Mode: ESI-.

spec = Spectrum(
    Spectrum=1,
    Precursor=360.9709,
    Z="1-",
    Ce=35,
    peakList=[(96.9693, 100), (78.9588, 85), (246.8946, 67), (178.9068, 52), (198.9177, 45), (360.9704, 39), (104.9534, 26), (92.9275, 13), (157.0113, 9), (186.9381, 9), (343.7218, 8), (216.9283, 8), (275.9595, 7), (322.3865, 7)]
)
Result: C6H12NaO12P2-; most likely C6H14O12P2 as [M+Na-2H]-. No structure assigned. This ion alone may not settle the call. Elutes at 36 s.
Fragment ions: 78.9588 = O3P- | 96.9693 = H2O4P- | 157.0113 = C4H6NaO5- | 198.9177 = H2NaO7P2- | 216.9283 = H4NaO8P2- | 360.9704 = C6H12NaO12P2- precursor

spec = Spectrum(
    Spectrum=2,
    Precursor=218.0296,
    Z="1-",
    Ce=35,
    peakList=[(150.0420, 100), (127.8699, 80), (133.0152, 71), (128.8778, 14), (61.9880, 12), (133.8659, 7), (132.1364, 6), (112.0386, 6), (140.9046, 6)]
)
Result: Composition C6H5N5NaO3-; not identified further. This ion alone may not settle the call. Elutes at 71 s.
Fragment ions: 150.0420 = C5H4N5O- (CHNaO2 lost)

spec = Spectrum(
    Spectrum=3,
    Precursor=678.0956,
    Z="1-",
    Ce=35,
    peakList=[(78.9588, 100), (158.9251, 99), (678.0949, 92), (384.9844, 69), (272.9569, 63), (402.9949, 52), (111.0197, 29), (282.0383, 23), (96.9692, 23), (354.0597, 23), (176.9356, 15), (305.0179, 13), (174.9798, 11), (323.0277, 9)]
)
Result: C20H30N3O19P2-; most likely C20H31N3O19P2 as [M-H]-. No structure assigned. Elutes at 78 s.
Chance of each structure for C20H31N3O19P2 [M-H]-: UDP-N-acetylmuramic acid, CC(=O)NC1C(OP(=O)(O)OP(=O)(O)OCC2OC(n3ccc(=O)[nH]c3=O)C(O)C2O)OC(CO)C(O)C1OC(C)C(=O)O (53%) | CC(=O)NC1C(OP(=O)(O)OP(=O)(O)OCC2OC(n3ccc(=O)[nH]c3=O)C(O)C2O)OC(CO)C(O)C1OC(=O)CCO (7%) | none of these (40%)
Fragment ions: 78.9588 = O3P- | 96.9692 = H2O4P- | 111.0197 = C4H3N2O2- | 174.9798 = C5H4O5P- | 272.9569 = C5H7O9P2- | 282.0383 = C8H13NO8P- | 305.0179 = C9H10N2O8P- | 323.0277 = C9H12N2O9P- | 354.0597 = C11H17NO10P- | 678.0949 = C20H30N3O19P2- precursor

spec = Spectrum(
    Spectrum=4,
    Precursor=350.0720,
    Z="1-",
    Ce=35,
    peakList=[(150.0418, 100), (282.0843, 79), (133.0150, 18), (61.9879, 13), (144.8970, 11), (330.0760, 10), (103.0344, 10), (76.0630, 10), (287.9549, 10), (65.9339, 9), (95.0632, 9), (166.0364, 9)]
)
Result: Composition C11H13N5NaO7-; not identified further. This ion alone may not settle the call. Elutes at 215 s.
Fragment ions: 150.0418 = C5H4N5O- | 282.0843 = C10H12N5O5- (CHNaO2 lost)

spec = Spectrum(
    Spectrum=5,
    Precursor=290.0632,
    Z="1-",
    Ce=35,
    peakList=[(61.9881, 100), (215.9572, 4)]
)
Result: Precursor ion composition C9H12N3O8-; no structure assigned. Elutes at 219 s.

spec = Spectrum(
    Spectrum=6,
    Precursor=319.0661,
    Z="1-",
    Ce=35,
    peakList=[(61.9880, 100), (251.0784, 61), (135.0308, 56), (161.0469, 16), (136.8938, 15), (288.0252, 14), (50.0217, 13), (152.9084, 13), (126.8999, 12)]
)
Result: Composition C11H12N4NaO6-; not identified further. This ion alone may not settle the call. Elutes at 250 s.
Fragment ions: 135.0308 = C5H3N4O- | 161.0469 = C7H5N4O- | 251.0784 = C10H11N4O4- (CHNaO2 lost)

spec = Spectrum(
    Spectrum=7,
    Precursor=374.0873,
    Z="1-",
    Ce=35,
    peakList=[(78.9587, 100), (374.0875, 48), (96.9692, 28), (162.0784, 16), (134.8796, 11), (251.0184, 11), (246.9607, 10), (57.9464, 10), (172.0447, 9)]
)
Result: C12H17N5O7P-; most likely C12H18N5O7P as [M-H]-. No structure assigned. Elutes at 252 s.
Chance of each structure for C12H18N5O7P [M-H]-: CCNc1ncnc2c1ncn2C1OC(COP(=O)(O)O)C(O)C1O (in silico) (14%) | CN(C)c1ncnc2c1ncn2C1OC(CO)C(OP(=O)(O)O)C1O (8%) | N(6),N(6)-dimethyl-AMP, CN(C)c1ncnc2c1ncn2C1OC(COP(=O)(O)O)C(O)C1O (7%) | none of these (71%)
Fragment ions: 78.9587 = O3P- | 96.9692 = H2O4P- | 162.0784 = C7H8N5- | 251.0184 = C5H8N4O6P- | 374.0875 = C12H17N5O7P- precursor

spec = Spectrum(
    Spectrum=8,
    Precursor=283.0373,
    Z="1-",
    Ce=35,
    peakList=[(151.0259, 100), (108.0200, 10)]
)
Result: C9H12N2NaO5S-; most likely C9H14N2O5S as [M+Na-2H]-. No structure assigned. This ion alone may not settle the call. Elutes at 263 s.

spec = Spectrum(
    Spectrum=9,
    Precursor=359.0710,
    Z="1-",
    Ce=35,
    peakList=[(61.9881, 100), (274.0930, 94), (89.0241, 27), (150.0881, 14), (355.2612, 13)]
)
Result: Unassigned. Elutes at 266 s.

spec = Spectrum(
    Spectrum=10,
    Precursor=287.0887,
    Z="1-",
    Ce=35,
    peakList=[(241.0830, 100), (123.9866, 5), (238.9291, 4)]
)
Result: Composition C11H15N2O7-; not identified further. Elutes at 274 s.
Fragment ions: 241.0830 = C10H13N2O5- (CH2O2 lost)

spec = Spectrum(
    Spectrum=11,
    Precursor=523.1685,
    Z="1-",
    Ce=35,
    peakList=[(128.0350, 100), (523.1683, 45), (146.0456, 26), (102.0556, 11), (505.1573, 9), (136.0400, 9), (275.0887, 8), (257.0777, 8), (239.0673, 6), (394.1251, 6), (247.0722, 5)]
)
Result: C22H27N4O11-; most likely C22H28N4O11 as [M-H]-. No structure assigned. Elutes at 282 s.
Chance of each structure for C22H28N4O11 [M-H]-: Nc1ccc(C(=O)NC(CCC(=O)NC(CCC(=O)NC(CCC(=O)O)C(=O)O)C(=O)O)C(=O)O)cc1 (49%) | Nc1ccc(C(=O)NC(CCC(=O)O)C(=O)NC(CCC(=O)O)C(=O)NC(CCC(=O)O)C(=O)O)cc1 (3%) | none of these (48%)
Fragment ions: 102.0556 = C4H8NO2- | 128.0350 = C5H6NO3- | 136.0400 = C7H6NO2- | 146.0456 = C5H8NO4- | 239.0673 = C10H11N2O5- | 247.0722 = C12H11N2O4- | 257.0777 = C10H13N2O6- | 275.0887 = C10H15N2O7- | 394.1251 = C17H20N3O8- | 505.1573 = C22H25N4O10- (H2O lost) | 523.1683 = C22H27N4O11- precursor

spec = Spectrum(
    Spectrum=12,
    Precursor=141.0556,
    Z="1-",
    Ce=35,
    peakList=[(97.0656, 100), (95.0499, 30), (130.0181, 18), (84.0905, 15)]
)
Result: Composition C7H9O3-; not identified further. Elutes at 298 s.
Fragment ions: 95.0499 = C6H7O- (CH2O2 lost) | 97.0656 = C6H9O- (CO2 lost)

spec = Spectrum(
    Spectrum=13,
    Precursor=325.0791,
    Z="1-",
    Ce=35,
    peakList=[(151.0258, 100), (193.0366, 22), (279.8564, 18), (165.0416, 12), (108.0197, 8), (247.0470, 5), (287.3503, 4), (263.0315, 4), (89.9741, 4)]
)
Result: C12H13N4O7-; most likely C12H14N4O7 as [M-H]-. No structure assigned. Elutes at 298 s.
Chance of each structure for C12H14N4O7 [M-H]-: CC(=O)OCC1OC(n2cnc3c(=O)[nH]c(=O)[nH]c32)C(O)C1O (49%) | none of these (51%)
Fragment ions: 108.0197 = C4H2N3O- | 151.0258 = C5H3N4O2- | 165.0416 = C6H5N4O2- | 193.0366 = C7H5N4O3- | 247.0470 = C10H7N4O4- (C2H6O3 lost) | 263.0315 = C11H7N2O6- (CH6N2O lost)

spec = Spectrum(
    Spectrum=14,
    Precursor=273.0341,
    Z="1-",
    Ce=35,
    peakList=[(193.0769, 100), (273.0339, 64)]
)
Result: C13H10N2O3S, seen as [M-H]-; assigned to Ensulizole, O=S(=O)(O)c1ccc2nc(-c3ccccc3)[nH]c2c1. Elutes at 354 s.
Chance of each structure for C13H10N2O3S [M-H]-: Ensulizole, O=S(=O)(O)c1ccc2nc(-c3ccccc3)[nH]c2c1 (91%) | none of these (9%)
Fragment ions: 193.0769 = C13H9N2- from *c1ccc2nc(-c3ccccc3)[nH]c2c1 | 273.0339 = C13H9N2O3S- precursor

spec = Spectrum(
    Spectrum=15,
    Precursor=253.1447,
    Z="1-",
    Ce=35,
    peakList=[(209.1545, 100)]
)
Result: C14H21O4-; most likely C14H22O4 as [M-H]-. No structure assigned. Elutes at 557 s.
Chance of each structure for C14H22O4 [M-H]-: C=C1C(=O)OC(CCCCCCCC)C1C(=O)O (15%) | none of these (85%)
Fragment ions: 209.1545 = C13H21O2- (CO2 lost)

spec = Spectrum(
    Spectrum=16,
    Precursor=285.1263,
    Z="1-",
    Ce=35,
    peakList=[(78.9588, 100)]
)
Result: C14H22O4P-; most likely C14H23O4P as [M-H]-. No structure assigned. Elutes at 580 s.
Chance of each structure for C14H23O4P [M-H]-: (4-octylphenyl) dihydrogen phosphate, CCCCCCCCc1ccc(OP(=O)(O)O)cc1 (12%) | (2,4-ditert-butylphenyl) dihydrogen phosphate, CC(C)(C)c1ccc(OP(=O)(O)O)c(C(C)(C)C)c1 (6%) | none of these (82%)
Fragment ions: 78.9588 = O3P-

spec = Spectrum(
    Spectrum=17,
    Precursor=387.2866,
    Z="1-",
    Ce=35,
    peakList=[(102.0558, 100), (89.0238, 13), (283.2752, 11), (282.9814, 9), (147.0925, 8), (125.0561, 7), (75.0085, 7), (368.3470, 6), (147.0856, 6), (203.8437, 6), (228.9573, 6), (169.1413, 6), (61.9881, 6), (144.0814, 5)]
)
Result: Composition C20H39N2O5-; not identified further. Elutes at 593 s.
Chance of each structure for C19H38N2O3 [M+HCOO]-: Lauramidopropyl betaine, CCCCCCCCCCCC(=O)NCCC[N+](C)(C)CC(=O)[O-] (17%) | none of these (83%)
Fragment ions: 75.0085 = C2H3O3- | 89.0238 = C3H5O3- | 102.0558 = C4H8NO2- | 125.0561 = C2H9N2O4- | 144.0814 = C10H10N- | 147.0925 = C9H11N2- | 283.2752 = C17H35N2O-

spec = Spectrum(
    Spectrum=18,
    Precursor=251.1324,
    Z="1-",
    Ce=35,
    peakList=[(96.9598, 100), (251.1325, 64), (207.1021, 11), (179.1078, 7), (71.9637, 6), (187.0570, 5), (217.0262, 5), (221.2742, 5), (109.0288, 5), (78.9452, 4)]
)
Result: C11H23O4S-; most likely C11H24O4S as [M-H]-. No structure assigned. Likely class: Organic sulfuric acids and derivatives. Elutes at 602 s.
Chance of each structure for C11H24O4S [M-H]-: undecyl hydrogen sulfate, CCCCCCCCCCCOS(=O)(=O)O (19%) | 2-methyldecyl hydrogen sulfate, CCCCCCCCC(C)COS(=O)(=O)O (4%) | 8-methyldecyl hydrogen sulfate, CCC(C)CCCCCCCOS(=O)(=O)O (4%) | none of these (73%)
Fragment ions: 96.9598 = HO4S- | 109.0288 = C6H5O2- | 179.1078 = C11H15O2- (H8O2S lost) | 251.1325 = C11H23O4S- precursor

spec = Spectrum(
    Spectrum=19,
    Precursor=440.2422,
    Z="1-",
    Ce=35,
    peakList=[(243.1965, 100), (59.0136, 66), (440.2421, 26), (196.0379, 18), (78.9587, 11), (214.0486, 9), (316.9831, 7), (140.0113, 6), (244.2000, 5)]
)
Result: Ion formula probably C19H39NO8P-. Elutes at 602 s.
Fragment ions: 59.0136 = C2H3O2- | 78.9587 = O3P- | 140.0113 = C2H7NO4P- | 196.0379 = C5H11NO5P- | 214.0486 = C5H13NO6P- | 243.1965 = C14H27O3- | 440.2421 = C19H39NO8P- precursor

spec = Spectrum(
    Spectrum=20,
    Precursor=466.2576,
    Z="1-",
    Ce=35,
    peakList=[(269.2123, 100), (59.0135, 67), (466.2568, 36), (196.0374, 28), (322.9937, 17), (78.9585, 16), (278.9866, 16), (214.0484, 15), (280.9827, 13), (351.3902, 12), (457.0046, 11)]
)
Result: Composition C21H41NO8P-; not identified further. Elutes at 614 s.
Fragment ions: 59.0135 = C2H3O2- | 78.9585 = O3P- | 196.0374 = C5H11NO5P- | 214.0484 = C5H13NO6P- | 269.2123 = C16H29O3- | 466.2568 = C21H41NO8P- precursor

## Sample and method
Species: Vibrio cholerae
Mass spectrometer: Thermo Fusion Orbitrap
Sample metadata: method: rp neg; strain: N16961 background; material: bacterial cells; sample source: Bacterial origin; factor: mutanat
Study: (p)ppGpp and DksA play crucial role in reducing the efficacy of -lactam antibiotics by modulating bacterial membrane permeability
